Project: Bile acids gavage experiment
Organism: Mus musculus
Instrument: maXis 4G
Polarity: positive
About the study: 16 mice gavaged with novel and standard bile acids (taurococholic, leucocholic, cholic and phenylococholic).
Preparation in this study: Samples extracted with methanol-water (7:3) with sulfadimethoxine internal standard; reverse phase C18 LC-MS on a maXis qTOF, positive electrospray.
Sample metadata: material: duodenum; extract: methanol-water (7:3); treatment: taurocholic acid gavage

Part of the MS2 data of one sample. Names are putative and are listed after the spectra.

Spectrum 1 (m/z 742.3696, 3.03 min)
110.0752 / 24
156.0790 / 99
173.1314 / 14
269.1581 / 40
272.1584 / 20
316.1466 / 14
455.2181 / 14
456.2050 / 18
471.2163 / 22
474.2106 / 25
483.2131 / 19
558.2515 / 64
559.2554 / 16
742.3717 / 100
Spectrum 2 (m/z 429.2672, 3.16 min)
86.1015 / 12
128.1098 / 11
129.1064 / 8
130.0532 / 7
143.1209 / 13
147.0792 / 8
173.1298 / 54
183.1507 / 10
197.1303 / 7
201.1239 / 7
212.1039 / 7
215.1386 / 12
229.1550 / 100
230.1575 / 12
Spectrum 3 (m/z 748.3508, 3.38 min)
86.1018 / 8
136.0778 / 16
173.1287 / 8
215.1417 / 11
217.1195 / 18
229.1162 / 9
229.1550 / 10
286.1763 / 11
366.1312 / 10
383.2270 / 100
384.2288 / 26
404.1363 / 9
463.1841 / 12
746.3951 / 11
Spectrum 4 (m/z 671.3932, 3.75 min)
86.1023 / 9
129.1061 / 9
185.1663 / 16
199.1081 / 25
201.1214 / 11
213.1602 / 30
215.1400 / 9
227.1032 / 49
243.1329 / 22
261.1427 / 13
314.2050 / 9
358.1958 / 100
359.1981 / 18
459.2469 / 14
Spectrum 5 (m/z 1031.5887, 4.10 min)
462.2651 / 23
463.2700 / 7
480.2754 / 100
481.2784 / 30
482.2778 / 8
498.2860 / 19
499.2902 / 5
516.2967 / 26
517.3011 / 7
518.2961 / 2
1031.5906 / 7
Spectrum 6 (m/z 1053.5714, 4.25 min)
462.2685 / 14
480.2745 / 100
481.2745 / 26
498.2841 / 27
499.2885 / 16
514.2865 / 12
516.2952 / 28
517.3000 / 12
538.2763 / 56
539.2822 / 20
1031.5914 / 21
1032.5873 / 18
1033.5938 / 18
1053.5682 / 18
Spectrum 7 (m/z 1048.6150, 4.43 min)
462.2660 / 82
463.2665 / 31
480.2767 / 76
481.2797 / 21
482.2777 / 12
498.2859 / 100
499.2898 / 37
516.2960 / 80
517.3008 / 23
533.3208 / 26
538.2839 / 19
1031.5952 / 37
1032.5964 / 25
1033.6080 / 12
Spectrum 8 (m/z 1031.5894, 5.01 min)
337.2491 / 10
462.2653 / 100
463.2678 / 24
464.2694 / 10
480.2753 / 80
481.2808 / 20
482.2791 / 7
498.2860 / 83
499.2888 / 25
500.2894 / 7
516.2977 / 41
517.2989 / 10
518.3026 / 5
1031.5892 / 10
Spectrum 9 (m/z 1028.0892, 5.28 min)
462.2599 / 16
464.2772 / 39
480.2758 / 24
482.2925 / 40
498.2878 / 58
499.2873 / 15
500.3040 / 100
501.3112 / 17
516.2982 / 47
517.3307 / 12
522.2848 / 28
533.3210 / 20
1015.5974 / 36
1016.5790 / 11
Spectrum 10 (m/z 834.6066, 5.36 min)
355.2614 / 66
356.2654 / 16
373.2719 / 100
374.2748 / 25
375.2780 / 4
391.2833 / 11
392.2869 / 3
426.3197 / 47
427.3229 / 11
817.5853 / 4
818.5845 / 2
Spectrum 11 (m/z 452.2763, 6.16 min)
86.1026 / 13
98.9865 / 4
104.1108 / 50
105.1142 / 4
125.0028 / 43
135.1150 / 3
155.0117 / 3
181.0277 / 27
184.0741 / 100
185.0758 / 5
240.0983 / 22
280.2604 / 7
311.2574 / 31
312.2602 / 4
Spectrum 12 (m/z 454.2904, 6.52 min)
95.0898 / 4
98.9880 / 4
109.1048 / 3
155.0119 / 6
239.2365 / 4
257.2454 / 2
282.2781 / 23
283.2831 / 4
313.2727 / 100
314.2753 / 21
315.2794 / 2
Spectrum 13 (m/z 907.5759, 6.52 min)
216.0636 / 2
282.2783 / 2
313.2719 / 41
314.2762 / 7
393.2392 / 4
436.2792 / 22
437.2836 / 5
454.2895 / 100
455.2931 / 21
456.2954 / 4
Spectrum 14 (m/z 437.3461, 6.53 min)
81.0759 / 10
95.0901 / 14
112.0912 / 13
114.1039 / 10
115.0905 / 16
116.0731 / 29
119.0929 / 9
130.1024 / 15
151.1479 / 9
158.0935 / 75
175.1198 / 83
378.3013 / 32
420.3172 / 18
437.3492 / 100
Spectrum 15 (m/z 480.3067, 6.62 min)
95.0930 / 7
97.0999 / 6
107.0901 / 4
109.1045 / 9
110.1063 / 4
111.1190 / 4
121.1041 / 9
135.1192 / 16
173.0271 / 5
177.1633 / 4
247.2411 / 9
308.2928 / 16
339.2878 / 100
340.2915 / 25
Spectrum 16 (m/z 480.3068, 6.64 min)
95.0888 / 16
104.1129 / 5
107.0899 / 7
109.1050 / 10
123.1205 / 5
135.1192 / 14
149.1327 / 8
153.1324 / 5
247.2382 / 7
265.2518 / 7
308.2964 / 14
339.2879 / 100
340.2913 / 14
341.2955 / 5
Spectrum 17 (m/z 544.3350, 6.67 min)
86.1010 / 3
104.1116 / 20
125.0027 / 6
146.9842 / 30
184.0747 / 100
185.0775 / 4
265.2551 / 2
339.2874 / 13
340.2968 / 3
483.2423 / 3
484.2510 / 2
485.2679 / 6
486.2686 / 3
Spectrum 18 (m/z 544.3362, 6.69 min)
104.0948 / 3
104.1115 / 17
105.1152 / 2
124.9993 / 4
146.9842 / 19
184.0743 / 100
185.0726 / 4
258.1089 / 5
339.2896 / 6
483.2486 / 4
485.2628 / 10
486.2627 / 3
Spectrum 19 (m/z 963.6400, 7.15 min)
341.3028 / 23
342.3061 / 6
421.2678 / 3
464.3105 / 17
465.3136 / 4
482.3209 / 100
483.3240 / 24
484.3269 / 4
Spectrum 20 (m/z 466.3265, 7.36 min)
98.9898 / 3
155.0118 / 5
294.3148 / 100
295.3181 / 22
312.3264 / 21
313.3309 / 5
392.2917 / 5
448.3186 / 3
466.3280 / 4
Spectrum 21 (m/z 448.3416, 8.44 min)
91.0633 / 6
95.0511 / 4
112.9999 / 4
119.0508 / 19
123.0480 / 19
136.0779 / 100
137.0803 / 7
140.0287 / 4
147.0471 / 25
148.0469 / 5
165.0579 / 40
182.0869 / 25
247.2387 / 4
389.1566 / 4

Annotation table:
1 (742.3696): C40H49FN7O6+ fits the precursor and fragments; [M+H]+ of C40H48FN7O6. Structure not assigned.
Peak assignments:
156.0790: C3H11FN3O3+
269.1581: C7H21N6O5+
272.1584: C7H22N5O6+
742.3717: C40H49FN7O6+ precursor
2 (429.2672): Likely formula C20H36N4O6 ([M+H]+, ion C20H37N4O6+).
Peak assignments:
173.1298: C8H17N2O2+
183.1507: C10H19N2O+
201.1239: C9H17N2O3+
212.1039: C9H14N3O3+
215.1386: C10H19N2O3+
229.1550: C11H21N2O3+
Structure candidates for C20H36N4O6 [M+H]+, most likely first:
CCC(C)C(NC(=O)C1CCCN1C(=O)C(NC(=O)C(N)C(C)O)C(C)C)C(=O)O (in silico) (0.07)
CC(C)CC(NC(=O)C1CCCN1C(=O)C(NC(=O)C(N)C(C)O)C(C)C)C(=O)O (in silico) (0.06)
not listed (0.87)
3 (748.3508): Formula only (level 4): C38H44F3N9O4, [M+H]+.
Peak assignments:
136.0778: C5H11FNO2+
173.1287: C8H17N2O2+
4 (671.3932): Likely formula C31H54N6O10 ([M+H]+, ion C31H55N6O10+).
Peak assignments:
185.1663: C10H21N2O+
199.1081: C9H15N2O3+
213.1602: C11H21N2O2+
215.1400: C10H19N2O3+
314.2050: C10H28N5O6+
459.2469: C20H35N4O8+
5 (1031.5887): Ion formula C52H91N2O14S2+; adduct and structure open. Class: Steroids and steroid derivatives.
Structure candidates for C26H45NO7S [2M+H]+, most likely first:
taurohyocholic acid, CC(CCC(=O)NCCS(=O)(=O)O)C1CCC2C3C(O)C(O)C4CC(O)CCC4(C)C3CCC12C (0.30)
Taurocholic acid, CC(CCC(=O)NCCS(=O)(=O)O)C1CCC2C3C(O)CC4CC(O)CCC4(C)C3CC(O)C12C (0.10)
not listed (0.60)
6 (1053.5714): Best ion formula, uncertain: C52H90N2NaO14S2+.
7 (1048.6150): Ion formula C52H94N3O14S2+; adduct and structure open. This ion alone may not settle the call.
Peak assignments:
1031.5952: C52H91N2O14S2+ (loss of NH3)
1032.5964: C52H92N2O14S2+•
8 (1031.5894): Ion formula C52H91N2O14S2+; adduct and structure open. Class: Steroids and steroid derivatives.
Peak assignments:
337.2491: C19H33N2O3+
1031.5892: C52H91N2O14S2+ precursor
9 (1028.0892): No annotation.
10 (834.6066): Ion formula C48H84NO10+; adduct and structure open. Class: Steroids and steroid derivatives.
Peak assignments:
355.2614: C24H35O2+
373.2719: C24H37O3+
391.2833: C24H39O4+
426.3197: C24H44NO5+
817.5853: C48H81O10+ (loss of NH3)
11 (452.2763): Ion formula C21H43NO7P+; adduct and structure open. Class: Glycerophospholipids.
Peak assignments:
184.0741: C5H15NO4P+
240.0983: C8H19NO5P+
311.2574: C19H35O3+ (loss of C2H8NO4P)
12 (454.2904): lysophosphatidylethanolamine; LPE 16:0; C21H44NO7P; [M+H]+.
Peak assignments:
282.2781: C18H36NO+ (loss of C3H9O6P)
313.2727: C19H37O3+ (loss of C2H8NO4P)
13 (907.5759): Ion formula C42H89N2O14P2+; adduct and structure open. Class: Glycerophospholipids.
Peak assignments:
313.2719: C19H37O3+
14 (437.3461): Likely formula C24H44N4O3 ([M+H]+, ion C24H45N4O3+). Class: Carboxylic acids and derivatives.
Peak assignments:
151.1479: C11H19+
158.0935: C6H12N3O2+
175.1198: C6H15N4O2+
378.3013: C23H40NO3+ (loss of CH5N3)
437.3492: C24H45N4O3+ precursor
15 (480.3067): LPE 18:1, C23H46NO7P, [M+H]+; lysophosphatidylethanolamine by its class-specific fragments.
Peak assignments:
177.1633: C13H21+
247.2411: C18H31+
339.2878: C21H39O3+ (loss of C2H8NO4P)
16 (480.3068): Level 3: LPE 18:1 | C23H46NO7P | [M+H]+. Double-bond position and branching are not determined.
Peak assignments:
149.1327: C11H17+
265.2518: C18H33O+
308.2964: C20H38NO+ (loss of C3H9O6P)
339.2879: C21H39O3+ (loss of C2H8NO4P)
17 (544.3350): Ion formula C26H52NNaO7P+; adduct and structure open. Class: Glycerophospholipids.
Peak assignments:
146.9842: C4H4O4P+
485.2679: C23H43NaO7P+ (loss of C3H9N)
18 (544.3362): Ion formula C26H52NNaO7P+; adduct and structure open. Class: Glycerophospholipids.
Peak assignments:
146.9842: C4H4O4P+
485.2628: C23H43NaO7P+ (loss of C3H9N)
19 (963.6400): Ion formula C46H97N2O14P2+; adduct and structure open. Class: Glycerophospholipids.
20 (466.3265): Ion formula C23H49NO6P+; adduct and structure open. Class: Glycerophospholipids.
Peak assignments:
155.0118: C3H8O5P+
294.3148: C20H40N+ (loss of C3H9O6P)
312.3264: C20H42NO+ (loss of C3H7O5P)
392.2917: C20H43NO4P+ (loss of C3H6O2)
466.3280: C23H49NO6P+ precursor
21 (448.3416): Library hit: CCCCCCCCCCCCCCCCCC(=O)NC(Cc1ccc(O)cc1)C(=O)O; C27H45NO4; [M+H]+. Chain, branch and double-bond positions are not determined.
Peak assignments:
165.0579: C12H7N+•
